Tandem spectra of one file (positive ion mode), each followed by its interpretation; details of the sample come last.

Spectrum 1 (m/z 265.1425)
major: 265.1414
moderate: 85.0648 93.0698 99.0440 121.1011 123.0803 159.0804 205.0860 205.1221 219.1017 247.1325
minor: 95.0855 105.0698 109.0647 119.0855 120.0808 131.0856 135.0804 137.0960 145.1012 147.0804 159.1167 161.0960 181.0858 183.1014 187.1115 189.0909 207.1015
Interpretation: Unknown. It comes off at 2.1 min.

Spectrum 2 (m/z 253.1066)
major: 193.0858 [C11H13O3+ (C2H4O2 lost)] 207.1015 [C12H15O3+ (CH2O2 lost)]
moderate: 161.0960 [C11H13O+ (C2H4O4 lost)] 235.0963 [C13H15O4+ (H2O lost)]
minor: 93.0697 105.0698 107.0854 109.0647 119.0854 [C9H11+ (C4H6O5 lost)] 121.0646 133.1010 135.0802 147.0803 [C10H11O+ (C3H6O4 lost)] 149.0960 [C10H13O+ (C3H4O4 lost)] 151.0753 [C9H11O2+ (C4H6O3 lost)] 163.0752 [C10H11O2+ (C3H6O3 lost)] 165.0545 165.0910 [C10H13O2+ (C3H4O3 lost)] 175.0753 [C11H11O2+ (C2H6O3 lost)] 189.0908 [C12H13O2+ (CH2O2 + H2O lost)] 194.0891 208.1048 211.0598 217.1220 223.0963 235.1311 253.1065 [precursor]
Interpretation: The ion is C13H17O5+. Estimated probability 1.00. It comes off at 2.1 min.

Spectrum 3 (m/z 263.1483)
major: 83.0856 [C6H11+ (C6H12O6 lost)] 111.0803 [C7H11O+ (C5H12O5 lost)] 121.1011 [C9H13+ (C3H10O6 lost)] 149.0960 [C10H13O+ (C2H10O5 lost)] 167.1065 [C10H15O2+ (C2H8O4 lost)] 185.1171 [C10H17O3+ (C2H6O3 lost)] 189.1119 [C9H17O4+ (C3H6O2 lost)]
moderate: 55.0547 [C4H7+] 81.0699 [C6H9+ (C6H14O6 lost)] 93.0698 [C7H9+ (C5H14O6 lost)] 107.0854 [C8H11+ (C4H12O6 lost)] 131.0854 [C10H11+ (C2H12O6 lost)] 139.0752 [C8H11O2+ (C4H12O4 lost)] 139.1116 [C9H15O+ (C3H8O5 lost)] 157.0858 [C8H13O3+ (C4H10O3 lost)] 175.0965 [C8H15O4+ (C4H8O2 lost)] 195.1013 [C11H15O3+ (CH8O3 lost)] 213.1119 [C11H17O4+ (CH6O2 lost)] 245.1374 [C12H21O5+ (H2O lost)]
minor: 67.0545 [C5H7+ (C7H16O6 lost)] 69.0701 [C5H9+ (C7H14O6 lost)] 71.0493 [C4H7O+ (C8H16O5 lost)] 79.0543 [C6H7+ (C6H16O6 lost)] 95.0854 [C7H11+ (C5H12O6 lost)] 125.0960 [C8H13O+ (C4H10O5 lost)] 143.1065 [C8H15O2+ (C4H8O4 lost)] 177.0908 [C11H13O2+ (CH10O4 lost)] 203.1275 [C10H19O4+ (C2H4O2 lost)]
Interpretation: Ion C12H23O6+, likely [M+H]+ of C12H22O6; structure open. Estimated probability 0.99. It comes off at 2.4 min.

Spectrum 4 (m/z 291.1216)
major: 177.0545 [C10H9O3+ (C6H10O2 lost)]
moderate: 127.0752 [C7H11O2+ (C9H8O3 lost)] 165.0546 [C9H9O3+ (C7H10O2 lost)] 170.1174 229.0858 [C14H13O3+ (C2H6O2 lost)] 255.1010 [C16H15O3+ (2 H2O lost)] 273.1115 [C16H17O4+ (H2O lost)] 291.1218 [precursor]
minor: 81.0699 [C6H9+] 85.0648 [C5H9O+] 93.0698 [C7H9+ (C9H10O5 lost)] 95.0854 [C7H11+ (C9H8O5 lost)] 97.0647 [C6H9O+ (C10H10O4 lost)] 99.0440 [C5H7O2+ (C11H12O3 lost)] 107.0854 [C8H11+ (C8H8O5 lost)] 109.0647 [C7H9O+ (C9H10O4 lost)] 123.0802 [C8H11O+ (C8H8O4 lost)] 125.0960 [C8H13O+ (C8H6O4 lost)] 147.0803 [C10H11O+ (C6H8O4 lost)] 149.0595 [C9H9O2+ (C7H10O3 lost)] 159.0439 [C10H7O2+ (C6H12O3 lost)] 160.0472 163.1116 [C11H15O+ (C5H4O4 lost)] 178.0861 185.0961 [C13H13O+ (C3H6O4 lost)] 211.1115 [C15H15O+ (CH4O4 lost)] 230.0892 245.1169 [C15H17O3+ (CH2O2 lost)]
Interpretation: The ion is C16H19O5+. Estimated probability 1.00. It comes off at 2.4 min.
Chance of each structure for C16H18O5 [M+H]+: CC(=CCc1cc(C)c2c(c1O)C(=O)OC2)CCC(=O)O 13%; CC(=CCc1cc2c(c(C)c1O)COC2=O)CCC(=O)O (in silico) 4%; something else 83%

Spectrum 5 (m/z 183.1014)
major: 123.0803 [C8H11O+ (C2H4O2 lost)] 151.0753 [C9H11O2+ (CH4O lost)]
moderate: 95.0854 [C7H11+ (C3H4O3 lost)] 105.0698 [C8H9+ (C2H6O3 lost)]
minor: 67.0545 [C5H7+ (C5H8O3 lost)] 72.0810 79.0543 [C6H7+ (C4H8O3 lost)] 81.0699 [C6H9+ (C4H6O3 lost)] 93.0699 [C7H9+ (C3H6O3 lost)] 95.0490 [C6H7O+ (C4H8O2 lost)] 97.0648 99.0440 107.0490 [C7H7O+ (C3H8O2 lost)] 113.9636 119.0854 123.0442 124.0519 124.0836 125.0596 133.0646 137.0960 151.0392 152.0786 165.0909 183.1013 [precursor]
Interpretation: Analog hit: 2,6-Dimethoxy-4-methylphenol | COc1cc(C)cc(OC)c1O | [M+H]+ | delta +14.0157 | +CH2. (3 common, 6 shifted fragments) So [M+H]+ of C10H14O3. Likely change: one more CH2 (methylated form or homolog). The link is tentative. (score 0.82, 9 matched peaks). It comes off at 2.5 min.

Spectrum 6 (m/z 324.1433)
major: 159.0440 [C10H7O2+ (C6H15NO4 lost)] 229.0858 [C14H13O3+ (C2H9NO3 lost)]
moderate: 141.0909 [C8H13O2+ (C8H9NO4 lost)] 183.0803 [C13H11O+ (C3H11NO5 lost)] 201.0909 [C13H13O2+ (C3H9NO4 lost)]
minor: 95.0855 [C7H11+] 99.0440 105.0334 113.0960 [C7H13O+] 123.0804 147.0439 [C9H7O2+ (C7H15NO4 lost)] 149.0233 [C8H5O3+ (C8H17NO3 lost)] 159.1016 160.0474 202.0941 211.0753 [C14H11O2+ (C2H11NO4 lost)] 230.0892 247.0961 [C14H15O4+ (C2H7NO2 lost)] 289.1065
Interpretation: Ion C16H22NO6+, likely [M+NH4]+ of C16H18O6; structure open. Estimated probability 0.92. It comes off at 2.5 min.

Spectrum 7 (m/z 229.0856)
major: 105.0334 [C7H5O+ (C7H8O2 lost)] 149.0596 [C9H9O2+ (C5H4O lost)] 159.0440 [C10H7O2+ (C4H6O lost)]
moderate: 150.0630
minor: 95.0490 [C6H7O+ (C8H6O2 lost)] 95.0854 99.0440 106.0368 131.0491 [C9H7O+ (C5H6O2 lost)] 147.0439 [C9H7O2+ (C5H6O lost)] 160.0472 163.0276 165.0699 179.0013 183.0803 [C13H11O+ (CH2O2 lost)] 197.0119 201.0908 [C13H13O2+ (CO lost)] 207.0537 211.0755 [C14H11O2+ (H2O lost)] 215.0229 229.0857 [precursor]
Interpretation: The ion is C14H13O3+. Estimated probability 1.00. It comes off at 2.5 min.

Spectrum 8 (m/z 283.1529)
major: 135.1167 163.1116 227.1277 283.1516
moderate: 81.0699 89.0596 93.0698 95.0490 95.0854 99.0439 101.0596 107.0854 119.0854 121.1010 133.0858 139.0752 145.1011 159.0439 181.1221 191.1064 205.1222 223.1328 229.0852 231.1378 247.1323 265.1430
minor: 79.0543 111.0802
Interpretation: No annotation. It comes off at 2.5 min.

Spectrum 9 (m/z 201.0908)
major: 159.0440 [C10H7O2+ (C3H6 lost)]
moderate: 123.0803 151.0753 [C9H11O2+ (C4H2 lost)] 183.0803 [C13H11O+ (H2O lost)]
minor: 55.0547 81.0699 95.0854 103.0540 105.0699 113.0960 131.0490 [C9H7O+ (C4H6O lost)] 141.0909 147.0439 [C9H7O2+ (C4H6 lost)] 155.0855 [C12H11+ (CH2O2 lost)] 160.0473 165.0697 [C13H9+ (2 H2O lost)] 184.0837 201.0907 [precursor]
Interpretation: The ion is C13H13O2+. Estimated probability 0.99. It comes off at 2.5 min.

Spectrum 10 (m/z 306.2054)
major: 133.0647 [C9H9O+ (C9H19NO2 lost)] 306.2055 [precursor]
moderate: 147.0803 [C10H11O+ (C8H17NO2 lost)] 159.0440 [C10H7O2+ (C8H21NO lost)] 229.0858
minor: 81.0699 [C6H9+] 93.0698 [C7H9+] 95.0855 [C7H11+] 99.0440 [C5H7O2+] 107.0854 [C8H11+ (C10H17NO3 lost)] 109.0647 [C7H9O+ (C11H19NO2 lost)] 109.1011 [C8H13+ (C10H15NO3 lost)] 113.0959 [C7H13O+ (C11H15NO2 lost)] 121.0647 [C8H9O+ (C10H19NO2 lost)] 123.0803 [C8H11O+ (C10H17NO2 lost)] 141.0908 [C8H13O2+ (C10H15NO lost)] 145.0648 [C10H9O+ (C8H19NO2 lost)] 149.0233 [C8H5O3+ (C10H23N lost)] 150.0912 [C9H12NO+ (C9H16O2 lost)] 159.0801 [C11H11O+ (C7H17NO2 lost)] 161.0959 [C11H13O+ (C7H15NO2 lost)] 183.0803 201.0908 211.0754 239.1430 [C17H19O+ (CH9NO2 lost)] 257.1531 [C17H21O2+ (CH7NO lost)] 274.1795 [C17H24NO2+ (CH4O lost)] 289.1790 [C18H25O3+ (NH3 lost)]
Interpretation: The ion is C18H28NO3+. Estimated probability 0.91. It comes off at 2.5 min.

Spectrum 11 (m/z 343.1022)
major: 181.0494 [C9H9O4+ (C6H10O5 lost)]
moderate: 107.0491 [C7H7O+]
minor: 59.0495 [C3H7O+] 69.0337 81.0336 81.0699 85.0284 [C4H5O2+] 95.0491 95.0855 99.0440 107.0854 109.0284 121.0648 131.0491 [C9H7O+] 133.0647 [C9H9O+] 140.0466 147.0803 155.0703 [C8H11O3+ (C7H8O6 lost)] 159.0804 171.0651 173.0959 [C12H13O+ (C3H6O8 lost)] 182.0528 184.1693 187.1115 [C13H15O+ (C2H4O8 lost)] 199.0599 213.1273 307.1635 325.0909
Interpretation: Ion C15H19O9+, likely [M+H]+ of C15H18O9; structure open. Estimated probability 0.80. It comes off at 2.6 min.

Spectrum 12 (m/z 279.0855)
major: 97.1011 98.1044 125.0960 126.0993 233.0807 [C13H13O4+ (CH2O2 lost)] 261.0753 [C14H13O5+ (H2O lost)] 279.0862 [precursor]
moderate: 55.0547 [C4H7+] 81.0700 [C6H9+ (C8H6O6 lost)] 83.0856 [C6H11+ (C8H4O6 lost)] 93.0698 [C7H9+ (C7H6O6 lost)] 107.0855 [C8H11+ (C6H4O6 lost)] 108.0888 109.0647 [C7H9O+ (C7H6O5 lost)] 135.0803 [C9H11O+ (C5H4O5 lost)] 187.0751 [C12H11O2+ (C2H4O4 lost)] 190.1153 191.0700 [C11H11O3+ (C3H4O3 lost)] 203.1273 204.1310 215.0701 [C13H11O3+ (CH2O2 + H2O lost)] 217.0497 [C12H9O4+ (C2H6O2 lost)] 219.0649 [C12H11O4+ (C2H4O2 lost)] 235.0598 [C12H11O5+ (C2H4O lost)] 237.0747 [C12H13O5+ (C2H2O lost)] 251.0908 [C13H15O5+ (CO lost)] 260.1566 261.1520
Interpretation: The ion is C14H15O6+. Estimated probability 0.92. It comes off at 2.6 min.

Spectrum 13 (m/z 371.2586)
major: 81.0700 [C6H9+] 157.1012 [C12H13+] 353.2476 [C24H33O2+ (H2O lost)]
moderate: 89.0597 95.0855 [C7H11+] 105.0698 [C8H9+] 107.0855 [C8H11+] 145.1011 [C11H13+] 159.1168 [C12H15+] 183.1166 [C14H15+ (C10H20O3 lost)] 197.1323 [C15H17+ (C9H18O3 lost)]
minor: 67.0545 [C5H7+] 93.0699 [C7H9+] 99.0440 [C5H7O2+] 119.0855 [C9H11+] 121.1011 [C9H13+] 123.0803 [C8H11O+] 131.0854 [C10H11+] 133.0858 133.1011 [C10H13+] 135.0439 143.0855 [C11H11+] 147.1168 [C11H15+] 171.1167 [C13H15+] 185.1323 [C14H17+ (C10H18O3 lost)] 211.1483 [C16H19+ (C8H16O3 lost)] 225.1643 [C17H21+ (C7H14O3 lost)] 354.2515
Interpretation: Level 3: related to the [M+H-2H2O]+ ion of Muricholic acid, CC(CCC(=O)O)C1CCC2C3C(O)C(O)C4CC(O)CCC4(C)C3CCC12C, with -H2 (-2.0157 Da). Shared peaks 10, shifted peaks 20. That gives C24H35O3+. The link is tentative. It comes off at 2.7 min.

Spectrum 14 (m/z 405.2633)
major: 369.2425 [C24H33O3+ (2 H2O lost)]
moderate: 81.0700 [C6H9+] 83.0492 [C5H7O+] 93.0699 [C7H9+] 95.0855 [C7H11+] 99.0441 [C5H7O2+] 105.0699 [C8H9+] 107.0855 [C8H11+] 109.0648 [C7H9O+] 109.1011 [C8H13+] 119.0855 [C9H11+] 121.1011 [C9H13+] 123.0804 [C8H11O+] 125.0960 [C8H13O+] 133.1009 [C10H13+] 145.1011 [C11H13+] 159.1167 [C12H15+] 171.1165 [C13H15+] 197.1322 [C15H17+] 223.1491 241.1589 [C17H21O+ (C7H16O4 lost)] 261.1481 [C16H21O3+ (C8H16O2 lost)] 287.1636 [C18H23O3+ (C6H14O2 lost)] 323.2368 [C23H31O+ (CH6O4 lost)] 341.2476 [C23H33O2+ (CH2O2 + H2O lost)] 351.2318 [C24H31O2+ (3 H2O lost)] 370.2452 387.2547
Interpretation: The ion is C24H37O5+. Estimated probability 1.00. It comes off at 2.7 min.
Chance of each structure: CC(CCC(=O)O)C1CCC2C3C(=CC(=O)C12C)C1(C)CCC(O)CC1CC3O as [M+H]+ 10%; CC(CC(O)C(=O)O)C1CCC2C3C(=O)CC4CC(O)CCC4(C)C3CC(O)C12C as [M+H-H2O]+ (in silico) 10%; something else 80%

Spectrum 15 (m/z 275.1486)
major: 123.0440 [C7H7O2+ (C6H16O4 lost)] 243.1224 [C12H19O5+ (CH4O lost)]
moderate: 81.0700 [C6H9+ (C7H14O6 lost)] 95.0490 [C6H7O+ (C7H16O5 lost)] 105.0699 [C8H9+ (C5H14O6 lost)] 109.1012 [C8H13+ (C5H10O6 lost)] 119.0854 [C9H11+ (C4H12O6 lost)] 133.1011 [C10H13+ (C3H10O6 lost)] 161.0960 [C11H13O+ (C2H10O5 lost)] 179.1065 [C11H15O2+ (C2H8O4 lost)] 189.0910 [C12H13O2+ (CH10O4 lost)] 189.1272 197.1171 [C11H17O3+ (C2H6O3 lost)]
minor: 67.0545 [C5H7+] 91.0542 [C7H7+ (C6H16O6 lost)] 93.0698 [C7H9+ (C6H14O6 lost)] 95.0854 [C7H11+ (C6H12O6 lost)] 99.0441 [C5H7O2+ (C8H16O4 lost)] 107.0491 [C7H7O+ (C6H16O5 lost)] 107.0854 [C8H11+ (C5H12O6 lost)] 137.0961 [C9H13O+ (C4H10O5 lost)] 143.0856 [C11H11+ (C2H12O6 lost)] 145.1011 [C11H13+ (C2H10O6 lost)] 147.1168 [C11H15+ (C2H8O6 lost)] 151.1116 [C10H15O+ (C3H8O5 lost)] 153.0544 207.1015 [C12H15O3+ (CH8O3 lost)] 225.1121 [C12H17O4+ (CH6O2 lost)]
Interpretation: Ion C13H23O6+, likely [M+H]+ of C13H22O6; structure open. Estimated probability 0.95. It comes off at 2.8 min.

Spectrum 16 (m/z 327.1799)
major: 89.0597 [C4H9O2+] 123.0804 [C8H11O+] 183.1015 [C10H15O3+ (C7H12O3 lost)] 267.1586 [C15H23O4+ (C2H4O2 lost)]
moderate: 59.0495 [C3H7O+] 93.0699 [C7H9+] 95.0855 [C7H11+] 99.0441 [C5H7O2+] 107.0855 [C8H11+] 109.0648 [C7H9O+] 111.0803 [C7H11O+] 119.0855 [C9H11+] 121.1010 [C9H13+] 125.0960 [C8H13O+] 127.1117 [C8H15O+] 133.0858 [C6H13O3+ (C11H14O3 lost)] 133.1011 [C10H13+ (C7H14O6 lost)] 137.0961 [C9H13O+ (C8H14O5 lost)] 139.0752 [C8H11O2+ (C9H16O4 lost)] 153.0910 [C9H13O2+ (C8H14O4 lost)] 165.0910 [C10H13O2+ (C7H14O4 lost)] 167.1065 [C10H15O2+ (C7H12O4 lost)] 209.1169 [C12H17O3+ (C5H10O3 lost)] 249.1486 [C15H21O3+ (C2H6O3 lost)] 273.1481 [C17H21O3+ (3 H2O lost)] 291.1585 [C17H23O4+ (2 H2O lost)] 291.1946 309.1693 [C17H25O5+ (H2O lost)]
Interpretation: The ion is C17H27O6+. Estimated probability 0.94. It comes off at 2.8 min.

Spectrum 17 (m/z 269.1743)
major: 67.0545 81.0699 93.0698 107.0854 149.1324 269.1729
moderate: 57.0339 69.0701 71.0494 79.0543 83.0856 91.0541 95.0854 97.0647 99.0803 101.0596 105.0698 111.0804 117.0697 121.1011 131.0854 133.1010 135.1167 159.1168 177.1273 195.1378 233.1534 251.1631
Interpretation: No confident match or formula. It comes off at 2.9 min.

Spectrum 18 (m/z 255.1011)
major: 87.0441 [C4H7O2+ (C12H8O lost)] 157.0648 [C11H9O+ (C5H6O2 lost)] 185.0596 [C12H9O2+ (C4H6O lost)] 209.0962 [C15H13O+ (CH2O2 lost)]
moderate: 67.0545 [C5H7+ (C11H8O3 lost)] 81.0699 [C6H9+ (C10H6O3 lost)] 93.0698 [C7H9+ (C9H6O3 lost)] 95.0854 97.0647 [C6H9O+ (C10H6O2 lost)] 99.0440 [C5H7O2+ (C11H8O lost)] 99.0804 107.0854 [C8H11+ (C8H4O3 lost)] 109.0647 [C7H9O+ (C9H6O2 lost)] 109.1011 111.0804 121.1011 135.0804 [C9H11O+ (C7H4O2 lost)] 143.0490 [C10H7O+ (C6H8O2 lost)] 159.0441 [C10H7O2+ (C6H8O lost)] 169.0856 173.0597 [C11H9O2+ (C5H6O lost)] 181.1009 [C14H13+ (C2H2O3 lost)] 195.1013 195.1378 219.1390 227.1065 [C15H15O2+ (CO lost)] 237.0915 [C16H13O2+ (H2O lost)] 237.1476
Interpretation: The ion is C16H15O3+. Estimated probability 1.00. It comes off at 2.9 min.

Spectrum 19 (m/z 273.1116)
major: 185.0597 [C12H9O2+ (C4H8O2 lost)] 209.0962 [C15H13O+ (CH2O2 + H2O lost)] 227.1066 [C15H15O2+ (CH2O2 lost)]
moderate: 67.0546 [C5H7+] 69.0702 [C5H9+] 81.0699 [C6H9+ (C10H8O4 lost)] 93.0698 [C7H9+ (C9H8O4 lost)] 95.0855 [C7H11+ (C9H6O4 lost)] 107.0490 [C7H7O+ (C9H10O3 lost)] 107.0855 [C8H11+ (C8H6O4 lost)] 109.0647 [C7H9O+ (C9H8O3 lost)] 109.1011 [C8H13+ (C8H4O4 lost)] 119.0855 [C9H11+ (C7H6O4 lost)] 121.1013 [C9H13+ (C7H4O4 lost)] 123.0802 [C8H11O+ (C8H6O3 lost)] 131.0854 [C10H11+ (C6H6O4 lost)] 133.1010 [C10H13+ (C6H4O4 lost)] 143.0493 [C10H7O+ (C6H10O3 lost)] 145.1012 [C11H13+ (C5H4O4 lost)] 149.0960 [C10H13O+ (C6H4O3 lost)] 157.0645 [C11H9O+ (C5H8O3 lost)] 159.0440 [C10H7O2+ (C6H10O2 lost)] 171.0800 [C12H11O+ (C4H6O3 lost)] 173.0597 [C11H9O2+ (C5H8O2 lost)] 181.1010 [C14H13+ (C2H4O4 lost)] 191.1064 [C12H15O2+ (C4H2O2 lost)] 237.0913 [C16H13O2+ (2 H2O lost)] 255.1008 [C16H15O3+ (H2O lost)]
Interpretation: The ion is C16H17O4+. Estimated probability 1.00. It comes off at 2.9 min.

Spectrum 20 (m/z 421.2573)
major: 339.2318 [C23H31O2+ (CH6O4 lost)]
moderate: 145.1011 [C11H13+] 147.1167 [C11H15+] 199.1479 [C15H19+] 293.2258 [C22H29+ (C2H8O6 lost)] 303.2097 [C23H27+ (CH10O6 lost)] 311.2360 [C22H31O+ (C2H6O5 lost)] 321.2208 [C23H29O+ (CH8O5 lost)] 349.2156 [C24H29O2+ (H8O4 lost)] 357.2424 [C23H33O3+ (CH2O2 + H2O lost)] 367.2265 [C24H31O3+ (3 H2O lost)] 403.2481 [C24H35O5+ (H2O lost)]
minor: 95.0854 [C7H11+] 107.0854 [C8H11+] 109.1011 [C8H13+] 119.0855 [C9H11+] 125.0959 [C8H13O+] 131.0854 [C10H11+] 133.1011 [C10H13+] 185.1323 [C14H17+] 197.1323 [C15H17+] 209.1324 [C16H17+] 211.1483 [C16H19+] 243.1378 [C16H19O2+ (C8H18O4 lost)] 281.1891 340.2349 385.2369 [C24H33O4+ (2 H2O lost)] 387.2525
Interpretation: Ion C24H37O6+, likely [M+H]+ of C24H36O6; structure open. Estimated probability 0.89. It comes off at 2.9 min.

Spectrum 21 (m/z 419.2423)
major: 99.0440 [C5H7O2+] 109.1011 [C8H13+] 229.1429 [C12H21O4+ (C12H14O2 lost)] 337.2159 [C23H29O2+ (CH6O4 lost)] 419.2450 [precursor]
moderate: 67.0545 [C5H7+] 71.0858 [C5H11+] 81.0700 [C6H9+] 93.0699 [C7H9+] 95.0491 [C6H7O+] 95.0855 [C7H11+] 99.0804 [C6H11O+] 105.0701 [C8H9+] 107.0854 [C8H11+] 111.0805 [C7H11O+] 119.0856 [C9H11+] 121.1012 [C9H13+] 123.0802 [C8H11O+] 125.0961 [C8H13O+] 133.1012 [C10H13+] 145.1013 [C11H13+] 149.0961 [C10H13O+] 151.1117 [C10H15O+] 155.1066 [C9H15O2+] 173.1170 [C9H17O3+] 193.1224 [C12H17O2+] 355.2263 [C23H31O3+ (CH2O2 + H2O lost)] 401.2308 [C24H33O5+ (H2O lost)]
Interpretation: The ion is C24H35O6+. Estimated probability 0.94. It comes off at 3.1 min.

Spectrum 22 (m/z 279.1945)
major: 59.0496 81.0700 [C6H9+ (C11H18O3 lost)] 93.0698 [C7H9+ (C10H18O3 lost)] 95.0854 [C7H11+ (C10H16O3 lost)] 107.0854 [C8H11+ (C9H16O3 lost)] 109.0647 [C7H9O+ (C10H18O2 lost)] 119.0855 [C9H11+ (C8H16O3 lost)] 125.0960 [C8H13O+ (C9H14O2 lost)]
moderate: 85.0648 [C5H9O+ (C12H18O2 lost)] 95.0492 [C6H7O+ (C11H20O2 lost)] 99.0803 101.0596 105.0698 [C8H9+ (C9H18O3 lost)] 109.1012 [C8H13+ (C9H14O3 lost)] 111.0804 [C7H11O+ (C10H16O2 lost)] 121.1010 [C9H13+ (C8H14O3 lost)] 127.1116 133.1010 [C10H13+ (C7H14O3 lost)] 135.0802 [C9H11O+ (C8H16O2 lost)] 135.1165 [C10H15+ (C7H12O3 lost)] 145.1012 [C11H13+ (C6H14O3 lost)] 149.0962 [C10H13O+ (C7H14O2 lost)] 151.1117 [C10H15O+ (C7H12O2 lost)] 197.0125 203.1270 261.1487 261.1844 [C17H25O2+ (H2O lost)] 279.1951 [precursor]
Interpretation: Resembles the [M+H-H2O]+ spectrum of FA 18:3;O2 (m/z 293.2111); the precursor differs by -CH2. 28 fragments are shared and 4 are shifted. That gives C17H27O3+. The scaffold is a hypothesis. It comes off at 3.1 min.

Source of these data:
Source given for the study: environmental samples
Acquired on: Q Exactive
Preparation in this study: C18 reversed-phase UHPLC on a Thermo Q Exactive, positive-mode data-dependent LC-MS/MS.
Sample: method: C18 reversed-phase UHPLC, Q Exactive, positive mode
Data set: EMP 500 Metabolomics
Keywords: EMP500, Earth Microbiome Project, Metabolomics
